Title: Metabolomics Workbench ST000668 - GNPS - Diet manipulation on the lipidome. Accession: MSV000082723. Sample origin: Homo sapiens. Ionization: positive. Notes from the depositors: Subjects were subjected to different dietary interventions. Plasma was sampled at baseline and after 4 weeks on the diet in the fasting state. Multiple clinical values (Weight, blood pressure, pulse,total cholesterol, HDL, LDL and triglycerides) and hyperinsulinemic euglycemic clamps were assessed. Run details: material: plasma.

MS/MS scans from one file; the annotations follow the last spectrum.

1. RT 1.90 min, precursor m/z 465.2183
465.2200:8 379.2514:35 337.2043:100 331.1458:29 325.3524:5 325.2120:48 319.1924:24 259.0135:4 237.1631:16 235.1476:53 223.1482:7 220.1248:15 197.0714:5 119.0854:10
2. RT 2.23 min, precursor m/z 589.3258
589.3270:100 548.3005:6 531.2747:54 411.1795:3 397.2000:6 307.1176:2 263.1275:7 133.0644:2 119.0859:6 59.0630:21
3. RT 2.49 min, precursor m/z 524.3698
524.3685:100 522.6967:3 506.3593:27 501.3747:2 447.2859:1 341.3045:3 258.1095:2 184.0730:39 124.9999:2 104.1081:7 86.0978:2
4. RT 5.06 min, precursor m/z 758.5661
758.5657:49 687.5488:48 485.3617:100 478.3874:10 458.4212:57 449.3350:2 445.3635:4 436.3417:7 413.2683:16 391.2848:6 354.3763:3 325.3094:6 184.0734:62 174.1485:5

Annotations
1 (465.2183): No annotation.
2 (589.3258): Unknown.
3 (524.3698): lysophosphatidylcholine; LPC 18:0; C26H54NO7P; [M+H]+.
Annotated peaks: 124.9999: C2H6O4P+; 184.0730: C5H15NO4P+; 341.3045: C21H41O3+; 506.3593: C26H53NO6P+ (H2O lost); 524.3685: C26H55NO7P+ (precursor)
4 (758.5661): Fragments are those of a phosphatidylcholine. Mass fits PC 34:2, C42H80NO8P, as [M+H]+.
Annotated peaks: 174.1485: C9H20NO2+; 184.0734: C5H15NO4P+; 325.3094: C21H41O2+; 391.2848: C24H39O4+; 436.3417: C26H46NO4+; 458.4212: C27H56NO4+; 478.3874: C29H52NO4+; 485.3617: C24H54O7P+; 758.5657: C42H81NO8P+ (precursor)
